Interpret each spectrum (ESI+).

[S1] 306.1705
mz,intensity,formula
306.1708,999,precursor
274.1445,212,C16H20NO3+ loss of CH4O
288.1601,177,C17H22NO3+ loss of H2O
256.1338,121,C16H18NO2+ loss of CH6O2
96.0809,120,C6H10N+
228.1388,75,C15H18NO+ loss of C2H6O3
260.1650,55,C16H22NO2+ loss of CH2O2
205.0863,38,C12H13O3+
214.0865,22,
288.1258,22,
173.0599,21,C11H9O2+
119.0858,16,C9H11+
191.0704,16,C11H11O3+
262.2173,15,
177.0912,15,C11H13O2+
228.1042,14,
273.1365,13,
274.1112,13,
86.0602,13,C4H8NO+
143.0858,12,C11H11+
200.1436,11,C14H18N+
270.1497,10,C17H20NO2+ loss of 2 H2O
Result: C17H24NO4+; most likely C17H23NO4 as [M+H]+. No structure assigned. Confidence 0.89. RT = 225 s

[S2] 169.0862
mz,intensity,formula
111.0442,999,C6H7O2+ loss of C3H6O
169.0862,730,precursor
127.0755,633,C7H11O2+ loss of C2H2O
123.0806,551,C8H11O+ loss of CH2O2
109.0650,502,C7H9O+ loss of C2H4O2
151.0756,250,C9H11O2+ loss of H2O
99.0806,147,C6H11O+ loss of C3H2O2
141.0548,107,C7H9O3+ loss of C2H4
85.0650,93,C5H9O+ loss of C4H4O2
81.0701,90,C6H9+ loss of C3H4O3
95.0857,44,C7H11+ loss of C2H2O3
109.0286,44,C6H5O2+ loss of C3H8O
107.0856,41,C8H11+ loss of CH2O3
141.0911,39,
83.0494,26,
105.0699,23,
126.0313,22,
Result: C9H13O3+; most likely C9H12O3 as [M+H]+. No structure assigned. Confidence 0.83. RT = 211 s.
Ranked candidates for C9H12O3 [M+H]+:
3-methyl-2-(3-oxobutyl)-2H-furan-5-one, CC(=O)CCC1OC(=O)C=C1C: 0.22
3,5-dimethyl-5-(2-oxopropyl)furan-2-one, CC(=O)CC1(C)C=C(C)C(=O)O1: 0.04
8-oxaspiro[4.5]decane-7,9-dione, O=C1CC2(CCCC2)CC(=O)O1: 0.03
none of these: 0.71

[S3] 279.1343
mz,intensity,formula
279.1347,999,precursor
261.1240,354,C14H17N2O3+ loss of H2O
163.0869,284,C9H11N2O+
247.1083,165,C13H15N2O3+ loss of CH4O
149.0238,93,C8H5O3+
229.0982,75,C13H13N2O2+ loss of CH6O2
247.1443,69,
103.0391,65,C4H7O3+
234.1131,64,C13H16NO3+ loss of CH3NO
233.1286,64,C13H17N2O2+ loss of CH2O2
261.1590,56,
173.0959,47,C12H13O+
262.1080,46,C14H16NO4+ loss of NH3
261.0865,40,
124.0760,38,C7H10NO+
89.0598,38,
187.1111,37,C13H15O+ loss of CH4N2O3
215.1051,36,
87.0444,35,C4H7O2+
159.0808,33,C11H11O+
244.0965,33,C14H14NO3+ loss of H2O + NH3
145.1012,32,C11H13+
Result: Ion formula probably C14H19N2O4+. Confidence 0.89. RT = 214 s

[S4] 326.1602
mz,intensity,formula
326.1602,999,precursor
280.1545,506,C15H22NO4+ loss of CH2O2
95.0856,378,C7H11+
175.1119,300,C12H15O+
203.1068,259,C13H15O2+
248.1284,242,C14H18NO3+ loss of C2H6O3
161.0962,182,C11H13O+
193.1225,179,C12H17O2+
202.1227,176,C13H16NO+
266.1388,145,C14H20NO4+ loss of C2H4O2
230.1178,128,C14H16NO2+ loss of C2H8O4
308.1498,125,C16H22NO5+ loss of H2O
294.1340,121,C15H20NO5+ loss of CH4O
133.1013,110,C10H13+
220.1333,102,C13H18NO2+
119.0856,101,C9H11+
88.0394,95,C3H6NO2+
191.1068,92,C12H15O2+
152.0707,86,C8H10NO2+
80.0497,82,C5H6N+
165.0912,81,C10H13O2+
155.1068,73,C9H15O2+
Result: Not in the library, but it fragments like 3-Pyrrolidineacetic acid, 2-carboxy-4-[(1Z,3E,5R)-5-carboxy-1-methyl-1,3-hexadien-1-yl]-, (2S,3S,4S)- (CC(=CC=CC(C)C(=O)O)C1CNC(C(=O)O)C1CC(=O)O) offset by +14.0157 = +CH2. 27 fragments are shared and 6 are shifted. That gives C16H23NO6 ([M+H]+). Reads as one more CH2 (methylated form or homolog). The link is tentative. RT = 263 s

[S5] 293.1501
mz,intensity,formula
293.1511,999,precursor
275.1396,379,C15H19N2O3+ loss of H2O
261.1238,103,C14H17N2O3+ loss of CH4O
248.1286,65,C14H18NO3+ loss of CH3NO
247.1441,59,C14H19N2O2+ loss of CH2O2
275.1039,42,
276.1237,28,C15H18NO4+ loss of NH3
233.1315,26,
124.0760,25,C7H10NO+
175.0994,24,
249.1606,22,C14H21N2O2+ loss of CO2
243.1134,20,C14H15N2O2+ loss of CH6O2
257.1272,19,
229.1339,18,C14H17N2O+ loss of CH2O2 + H2O
217.1345,15,
159.0807,15,
261.0884,14,
131.0858,14,
187.1110,14,
159.1168,14,
231.1520,14,
157.1012,14,
Result: C15H21N2O4+; most likely C15H20N2O4 as [M+H]+. No structure assigned. Confidence 0.75. RT = 211 s.
Ranked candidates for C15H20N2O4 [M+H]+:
Bripiodionen, CC(C)C1OC(=C2C(=O)C(CC(N)=O)N=C2O)C=CC1C: 0.06
Epiderstatin, CC1CC(C)C(O)=NC1=CC(=O)CC1CC(=O)N=C(O)C1: 0.05
none of these: 0.89

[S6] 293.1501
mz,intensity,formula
293.1510,999,precursor
275.1394,481,C15H19N2O3+ loss of H2O
261.1240,113,C14H17N2O3+ loss of CH4O
276.1233,99,C15H18NO4+ loss of NH3
233.1296,91,C13H17N2O2+ loss of C2H4O2
258.1129,80,C15H16NO3+ loss of H2O + NH3
243.1133,71,C14H15N2O2+ loss of CH6O2
229.1355,69,
247.1441,62,C14H19N2O2+ loss of CH2O2
275.1033,57,
150.0916,51,C9H12NO+
138.0552,41,C7H8NO2+
138.0915,40,C8H12NO+
257.1280,36,C15H17N2O2+ loss of 2 H2O
230.1181,34,C14H16NO2+ loss of CH5NO2
249.1600,34,C14H21N2O2+ loss of CO2
130.0863,33,C6H12NO2+
264.1241,31,C14H18NO4+ loss of CH3N
234.1126,31,C13H16NO3+ loss of C2H5NO
231.1499,30,C14H19N2O+ loss of CH2O3
248.1279,30,C14H18NO3+ loss of CH3NO
261.0880,27,
Result: Ion formula C15H21N2O4+; adduct and structure open. Confidence 1.00. RT = 206 s

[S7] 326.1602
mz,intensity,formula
280.1548,999,C15H22NO4+ loss of CH2O2
326.1607,951,precursor
80.0498,214,C5H6N+
202.1228,175,C13H16NO+
207.1384,175,C13H19O2+
175.1120,170,C12H15O+
161.0963,169,C11H13O+
262.1442,167,C15H20NO3+ loss of CH2O2 + H2O
140.0707,163,C7H10NO2+
166.0864,160,C9H12NO2+
95.0856,156,C7H11+
133.1013,146,C10H13+
308.1137,141,
308.1504,127,C16H22NO5+ loss of H2O
203.1069,125,C13H15O2+
248.1286,119,C14H18NO3+ loss of C2H6O3
234.1491,102,C14H20NO2+ loss of C2H4O4
220.1333,100,C13H18NO2+
119.0857,85,C9H11+
145.1015,74,C11H13+
205.1229,74,C13H17O2+
147.1170,72,C11H15+
Result: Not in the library, but it fragments like 3-Pyrrolidineacetic acid, 2-carboxy-4-[(1Z,3E,5R)-5-carboxy-1-methyl-1,3-hexadien-1-yl]-, (2S,3S,4S)- (CC(=CC=CC(C)C(=O)O)C1CNC(C(=O)O)C1CC(=O)O) offset by +14.0157 = +CH2. 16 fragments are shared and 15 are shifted. That gives C16H23NO6 ([M+H]+). Reads as one more CH2 (methylated form or homolog). The scaffold is a hypothesis. RT = 250 s

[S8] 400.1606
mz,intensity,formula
365.1241,999,C18H21O8+ loss of H2O + NH3
383.1337,690,C18H23O9+ loss of NH3
319.1183,659,C17H19O6+ loss of CH7NO3
347.1130,628,C18H19O7+ loss of 2 H2O + NH3
337.1291,480,C17H21O7+ loss of CH5NO2
301.1079,353,C17H17O5+ loss of CH9NO4
382.1493,334,C18H24NO8+ loss of H2O
273.1129,298,C16H17O4+
400.1628,294,precursor
347.1503,293,
255.1002,292,
305.1030,229,C16H17O6+ loss of C2H9NO3
329.1356,225,
329.1064,225,
365.1620,207,
301.1439,202,
231.1025,190,C14H15O3+
227.1075,185,C15H15O2+
364.1428,177,
287.0920,177,C16H15O5+
229.1223,173,C15H17O2+
259.0977,170,C15H15O4+
Result: Ion formula C18H26NO9+; adduct and structure open. Confidence 1.00. RT = 214 s

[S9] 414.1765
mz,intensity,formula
379.1397,999,C19H23O8+ loss of H2O + NH3
361.1288,812,C19H21O7+ loss of 2 H2O + NH3
333.1339,659,C18H21O6+ loss of CH7NO3
397.1510,640,C19H25O9+ loss of NH3
414.1726,499,precursor
315.1232,466,C18H19O5+ loss of CH9NO4
351.1453,408,C18H23O7+ loss of CH5NO2
343.1181,351,C19H19O6+ loss of H9NO3
287.1285,306,C17H19O4+
319.1183,285,C17H19O6+ loss of C2H9NO3
273.1135,253,C16H17O4+
301.1076,224,C17H17O5+
379.1009,220,
396.1703,215,
227.1068,208,C15H15O2+
111.0441,203,C6H7O2+
351.1072,202,C17H19O8+ loss of C2H9NO
361.1664,196,
241.1230,194,C16H17O2+
229.1223,193,C15H17O2+
269.1179,186,C17H17O3+
305.1387,183,C17H21O5+
Result: Ion formula C19H28NO9+; adduct and structure open. Confidence 1.00. RT = 246 s

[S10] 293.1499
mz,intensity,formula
261.1237,999,C14H17N2O3+ loss of CH4O
293.1496,917,precursor
275.1372,261,
264.1231,158,C14H18NO4+ loss of CH3N
220.1337,155,C13H18NO2+ loss of C2H3NO2
248.1283,146,C14H18NO3+ loss of CH3NO
276.1231,129,C15H18NO4+ loss of NH3
124.0759,120,C7H10NO+
202.1232,115,C13H16NO+ loss of C2H5NO3
152.0707,102,C8H10NO2+
187.1118,102,C13H15O+
275.1010,102,
229.1205,98,
275.1733,93,
163.0869,89,C9H11N2O+
247.1357,86,
173.0961,75,C12H13O+
159.1175,75,C12H15+
159.0805,73,C11H11O+
145.1012,71,C11H13+
138.0915,71,C8H12NO+
201.1271,68,C14H17O+ loss of CH4N2O3
Result: C15H21N2O4+; most likely C15H20N2O4 as [M+H]+. No structure assigned. Confidence 0.75. RT = 257 s

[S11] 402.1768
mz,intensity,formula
367.1393,999,C18H23O8+ loss of H2O + NH3
349.1289,741,C18H21O7+ loss of 2 H2O + NH3
402.1808,644,precursor
321.1339,606,C17H21O6+ loss of CH7NO3
303.1231,568,C17H19O5+ loss of CH9NO4
331.1182,370,C18H19O6+ loss of H9NO3
367.1017,341,
385.1511,337,C18H25O9+ loss of NH3
339.1431,312,
289.1074,302,C16H17O5+
321.0973,283,C16H17O7+ loss of C2H11NO2
307.1184,266,C16H19O6+ loss of C2H9NO3
257.1177,263,C16H17O3+
339.1141,240,
275.1284,233,C16H19O4+
261.1117,217,C15H17O4+
219.1017,215,C13H15O3+
215.1074,213,C14H15O2+
243.1030,209,
201.0906,193,C13H13O2+
285.1132,188,C17H17O4+
349.1661,182,
Result: C18H28NO9+; most likely C18H24O9 as [M+NH4]+. No structure assigned. Confidence 0.97. RT = 246 s

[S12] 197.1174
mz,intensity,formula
179.1068,999,C11H15O2+ loss of H2O
197.1174,800,precursor
135.1169,507,C10H15+ loss of CH2O3
107.0856,376,C8H11+ loss of C3H6O3
133.1013,366,C10H13+ loss of CH2O2 + H2O
161.0963,298,C11H13O+ loss of 2 H2O
93.0700,115,C7H9+
105.0700,75,C8H9+ loss of C3H8O3
151.1119,63,C10H15O+ loss of CH2O2
137.0962,56,C9H13O+ loss of C2H4O2
137.0599,55,C8H9O2+ loss of C3H8O
119.0856,49,C9H11+ loss of C2H6O3
109.1013,48,C8H13+ loss of C3H4O3
121.0649,46,C8H9O+ loss of C3H8O2
91.0543,45,C7H7+
95.0492,43,C6H7O+
109.0649,41,C7H9O+ loss of C4H8O2
81.0701,24,C6H9+
123.0806,23,C8H11O+ loss of C3H6O2
123.0442,22,C7H7O2+ loss of C4H10O
Result: Loliolide, C11H16O3, [M+H]+, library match (level 2). SMILES CC1(C)CC(O)CC2(C)OC(=O)C=C12. Compound class: Organoheterocyclic compounds / Benzofurans. RT = 271 s

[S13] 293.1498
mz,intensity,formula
293.1504,999,precursor
275.1396,281,C15H19N2O3+ loss of H2O
261.1240,147,C14H17N2O3+ loss of CH4O
248.1286,52,C14H18NO3+ loss of CH3NO
247.1450,44,C14H19N2O2+ loss of CH2O2
152.0709,37,C8H10NO2+
217.1339,33,C13H17N2O+ loss of C2H4O3
275.1028,31,
276.1240,26,C15H18NO4+ loss of NH3
233.1313,22,
136.0761,21,C8H10NO+
124.0776,21,
230.1180,21,C14H16NO2+ loss of CH5NO2
243.1139,18,C14H15N2O2+ loss of CH6O2
204.1386,16,C13H18NO+ loss of C2H3NO3
202.1238,16,C13H16NO+ loss of C2H5NO3
219.1173,16,
257.1324,16,
201.1039,15,
187.1110,15,C13H15O+
216.1035,15,
173.0962,15,C12H13O+
Result: C15H21N2O4+; most likely C15H20N2O4 as [M+H]+. No structure assigned. Confidence 0.75. RT = 217 s.
Ranked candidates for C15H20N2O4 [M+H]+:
Bripiodionen, CC(C)C1OC(=C2C(=O)C(CC(N)=O)N=C2O)C=CC1C: 0.06
Epiderstatin, CC1CC(C)C(O)=NC1=CC(=O)CC1CC(=O)N=C(O)C1: 0.05
none of these: 0.89

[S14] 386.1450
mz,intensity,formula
351.1083,999,C17H19O8+ loss of H2O + NH3
87.0444,841,C4H7O2+
351.1454,776,
89.0600,735,C4H9O2+
333.1342,652,
369.1148,633,
305.1029,585,C16H17O6+ loss of CH7NO3
103.0393,557,C4H7O3+
323.1133,514,C16H19O7+ loss of CH5NO2
305.1393,461,
333.0974,461,C17H17O7+ loss of 2 H2O + NH3
133.0861,449,C6H13O3+
368.1321,444,
287.1286,388,
350.1269,342,
315.1237,315,
117.0547,302,C5H9O3+
287.0920,290,C16H15O5+ loss of CH9NO4
259.0972,278,C15H15O4+
217.0867,272,C13H13O3+
369.1556,270,
113.0600,253,C6H9O2+
Result: Ion formula C17H24NO9+; adduct and structure open. Confidence 1.00. RT = 216 s

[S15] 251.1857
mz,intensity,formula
117.0911,999,C6H13O2+
121.1013,205,C9H13+
175.1332,128,C9H19O3+ loss of C3H8O2
205.1229,106,
145.1013,98,
187.1121,93,
233.1185,90,
191.1057,87,
95.0493,84,C6H7O+
173.0961,84,
177.0905,65,
119.0856,65,C9H11+
159.1170,64,
131.0858,64,C10H11+
99.0806,64,C6H11O+
123.1170,63,C9H15+
163.0754,60,
135.0808,60,C9H11O+
105.0700,59,C8H9+
159.0805,58,
205.0844,58,
109.0649,58,C7H9O+
Result: C12H27O5+; most likely C12H26O5 as [M+H]+. No structure assigned. Likely class: Organooxygen compounds. Confidence 0.99. RT = 269 s

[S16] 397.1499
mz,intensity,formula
333.1339,999,C18H21O6+ loss of CH2O2 + H2O
379.1358,952,
361.1288,869,C19H21O7+ loss of 2 H2O
315.1237,838,C18H19O5+ loss of CH6O4
287.1286,749,C17H19O4+
273.1130,748,C16H17O4+
397.1522,690,precursor
351.1440,611,C18H23O7+ loss of CH2O2
241.1231,577,C16H17O2+
109.0650,538,C7H9O+
229.1235,530,C15H17O2+
245.1178,497,C15H17O3+
227.1077,493,C15H15O2+
215.1076,492,C14H15O2+
269.1175,486,C17H17O3+
291.1237,480,C16H19O5+
361.1668,479,
255.1015,474,C16H15O3+
365.1298,474,
157.1016,472,C12H13+
315.1602,461,
255.1382,435,C17H19O2+
Result: C19H25O9+; most likely C19H24O9 as [M+H]+. No structure assigned. Confidence 0.95. RT = 281 s

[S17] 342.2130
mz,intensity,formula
117.0548,999,C5H9O3+
87.0443,539,C4H7O2+
103.0392,311,C4H7O3+
89.0599,248,C4H9O2+
133.0862,200,C6H13O3+
175.0971,141,C8H15O4+
113.0599,126,C6H9O2+
307.1183,110,
256.1910,87,
324.1091,76,
324.1463,67,
306.1356,67,
103.0755,65,C5H11O2+
325.1310,63,
307.1788,61,
116.0708,56,
161.0813,54,C7H13O4+
261.1128,53,
274.1073,53,
289.1079,53,
274.2018,52,
86.0967,49,
Result: C14H32NO8+; most likely C14H28O8 as [M+NH4]+. No structure assigned. Confidence 0.96. RT = 227 s

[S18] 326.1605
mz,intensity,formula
326.1620,999,precursor
280.1551,580,C15H22NO4+ loss of CH2O2
308.1142,433,
308.1505,253,C16H22NO5+ loss of H2O
262.1086,215,C14H16NO4+ loss of C2H8O2
280.1200,185,
309.1409,184,
308.1861,159,
290.1038,152,
88.0395,148,C3H6NO2+
117.0547,138,C5H9O3+
258.1342,131,C12H20NO5+ loss of C4H4O
248.0922,128,C13H14NO4+ loss of C3H10O2
294.0981,116,
290.1402,116,
234.1131,102,C13H16NO3+ loss of C3H8O3
220.0975,94,C12H14NO3+
291.1248,93,
262.1447,92,C15H20NO3+ loss of CH2O2 + H2O
266.1007,87,
95.0856,82,C7H11+
140.0708,82,C7H10NO2+
Result: C16H24NO6+; most likely C16H23NO6 as [M+H]+. No structure assigned. Confidence 0.92. RT = 210 s

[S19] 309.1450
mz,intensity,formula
120.0810,999,C8H10N+
180.1021,676,C10H14NO2+
309.1445,507,precursor
192.1021,263,C11H14NO2+
291.1313,226,
291.1690,164,
277.1192,151,C14H17N2O4+ loss of CH4O
292.1185,137,C15H18NO5+ loss of NH3
84.0446,130,C4H6NO+
245.1164,129,
121.0650,100,C8H9O+
163.0755,95,C10H11O2+
203.1065,90,C13H15O2+
263.1310,87,
217.1210,75,
292.1548,71,
277.1551,69,
189.0906,67,C12H13O2+
186.0914,67,C12H12NO+
133.1014,67,C10H13+
227.1071,67,
232.0972,64,C13H14NO3+ loss of C2H7NO2
Result: Ion formula C15H21N2O5+; adduct and structure open. Likely class: Carboxylic acids and derivatives. Confidence 1.00. RT = 250 s

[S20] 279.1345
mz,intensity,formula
279.1349,999,precursor
188.1074,378,C12H14NO+ loss of C2H5NO3
216.1024,317,C13H14NO2+ loss of CH5NO2
261.1231,267,C14H17N2O3+ loss of H2O
261.1601,191,
262.1080,183,C14H16NO4+ loss of NH3
149.0237,146,C8H5O3+
234.1132,88,C13H16NO3+ loss of CH3NO
215.1056,87,
175.0879,83,
247.1097,79,
173.0961,78,C12H13O+
145.1014,77,C11H13+
247.1445,74,
124.0759,73,C7H10NO+
233.1295,67,C13H17N2O2+ loss of CH2O2
243.1034,67,
159.0807,67,C11H11O+
191.1057,63,
261.0865,60,
190.1230,57,C12H16NO+ loss of C2H3NO3
233.1190,55,
Result: Ion formula probably C14H19N2O4+. Confidence 0.90. RT = 227 s

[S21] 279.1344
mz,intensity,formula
279.1350,999,precursor
163.0869,253,C9H11N2O+
248.0922,250,C13H14NO4+ loss of CH5N
261.1237,232,C14H17N2O3+ loss of H2O
247.1091,117,
234.1128,98,C13H16NO3+ loss of CH3NO
147.0920,84,C9H11N2+
149.0236,82,C8H5O3+
261.1601,80,
247.1448,78,
233.1286,67,C13H17N2O2+ loss of CH2O2
230.0819,65,C13H12NO3+ loss of CH7NO
262.1078,60,C14H16NO4+ loss of NH3
173.0961,45,C12H13O+
216.1027,41,C13H14NO2+ loss of CH5NO2
243.1122,41,C14H15N2O2+ loss of 2 H2O
215.1044,41,
235.1449,39,C13H19N2O2+ loss of CO2
261.0868,36,
145.1015,35,C11H13+
159.0808,30,C11H11O+
105.0703,30,C8H9+
Result: Ion formula C14H19N2O4+; adduct and structure open. Confidence 0.95. RT = 208 s

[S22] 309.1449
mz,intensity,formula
309.1455,999,precursor
291.1339,560,C15H19N2O4+ loss of H2O
291.0973,183,
277.1190,166,C14H17N2O4+ loss of CH4O
292.1175,166,C15H18NO5+ loss of NH3
263.1367,109,
264.1235,103,C14H18NO4+ loss of CH3NO
273.0862,89,
246.1126,81,C14H16NO3+ loss of CH5NO2
273.1205,79,
245.1198,79,
124.0760,76,C7H10NO+
203.1059,76,
255.0778,74,
189.0910,62,C12H13O2+
161.0965,61,C11H13O+
217.1209,61,
291.1682,57,
175.1119,56,C12H15O+
249.1229,56,C13H17N2O3+ loss of C2H4O2
157.1016,54,C12H13+
274.1079,53,C15H16NO4+ loss of H2O + NH3
Result: Ion formula C15H21N2O5+; adduct and structure open. Confidence 0.99. RT = 213 s

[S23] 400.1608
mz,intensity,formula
365.1241,999,C18H21O8+ loss of H2O + NH3
319.1183,692,C17H19O6+ loss of CH7NO3
383.1318,576,
347.1130,570,C18H19O7+ loss of 2 H2O + NH3
337.1292,513,C17H21O7+ loss of CH5NO2
347.1502,425,
365.1615,381,
400.1568,315,precursor
301.1078,311,C17H17O5+ loss of CH9NO4
301.1442,305,
273.1128,291,C16H17O4+
291.1234,282,C16H19O5+
319.1549,246,
329.1060,230,
329.1394,218,
305.1034,218,C16H17O6+ loss of C2H9NO3
259.0974,211,C15H15O4+
382.1478,209,
229.1225,207,C15H17O2+
255.1019,206,C16H15O3+
215.1061,192,C14H15O2+
141.0547,190,C7H9O3+
Result: C18H26NO9+; most likely C18H22O9 as [M+NH4]+. No structure assigned. Confidence 0.97. RT = 228 s

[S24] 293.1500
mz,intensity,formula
293.1510,999,precursor
275.1391,244,C15H19N2O3+ loss of H2O
248.1286,204,C14H18NO3+ loss of CH3NO
261.1237,153,C14H17N2O3+ loss of CH4O
276.1237,127,C15H18NO4+ loss of NH3
202.1228,69,C13H16NO+ loss of C2H5NO3
243.1133,67,C14H15N2O2+ loss of CH6O2
204.1388,62,C13H18NO+ loss of C2H3NO3
247.1434,60,
230.1179,56,C14H16NO2+ loss of CH5NO2
95.0493,51,C6H7O+
275.1020,47,
124.0760,44,C7H10NO+
258.1131,41,C15H16NO3+ loss of H2O + NH3
187.1113,37,C13H15O+
229.1199,33,
136.0762,31,C8H10NO+
173.0961,31,C12H13O+
159.1173,30,C12H15+
201.0901,30,
233.1286,29,C13H17N2O2+ loss of C2H4O2
159.0808,27,C11H11O+
Result: Ion formula C15H21N2O4+; adduct and structure open. Confidence 0.99. RT = 224 s.
Ranked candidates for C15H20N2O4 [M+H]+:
Epiderstatin, CC1CC(C)C(O)=NC1=CC(=O)CC1CC(=O)N=C(O)C1: 0.05
Bripiodionen, CC(C)C1OC(=C2C(=O)C(CC(N)=O)N=C2O)C=CC1C: 0.05
none of these: 0.90

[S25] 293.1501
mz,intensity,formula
293.1505,999,precursor
275.1386,237,C15H19N2O3+ loss of H2O
261.1241,110,C14H17N2O3+ loss of CH4O
276.1233,73,C15H18NO4+ loss of NH3
124.0759,68,C7H10NO+
230.1184,67,C14H16NO2+ loss of CH5NO2
206.1184,62,C12H16NO2+ loss of C3H5NO2
247.1434,61,
275.1028,61,
248.1288,58,C14H18NO3+ loss of CH3NO
187.1119,56,C13H15O+
122.0602,53,C7H8NO+
173.0963,44,C12H13O+
229.1202,43,
136.0759,42,C8H10NO+
138.0916,40,C8H12NO+
145.1015,38,C11H13+
159.0809,37,C11H11O+
159.1170,37,C12H15+
258.1129,34,C15H16NO3+ loss of H2O + NH3
202.1231,31,C13H16NO+ loss of C2H5NO3
201.0890,30,
Result: Ion formula C15H21N2O4+; adduct and structure open. Confidence 0.99. RT = 237 s.
Ranked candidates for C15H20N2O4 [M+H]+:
Epiderstatin, CC1CC(C)C(O)=NC1=CC(=O)CC1CC(=O)N=C(O)C1: 0.06
Bripiodionen, CC(C)C1OC(=C2C(=O)C(CC(N)=O)N=C2O)C=CC1C: 0.04
none of these: 0.90

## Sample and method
Source given for the study: environmental samples
Instrument: Q Exactive
Preparation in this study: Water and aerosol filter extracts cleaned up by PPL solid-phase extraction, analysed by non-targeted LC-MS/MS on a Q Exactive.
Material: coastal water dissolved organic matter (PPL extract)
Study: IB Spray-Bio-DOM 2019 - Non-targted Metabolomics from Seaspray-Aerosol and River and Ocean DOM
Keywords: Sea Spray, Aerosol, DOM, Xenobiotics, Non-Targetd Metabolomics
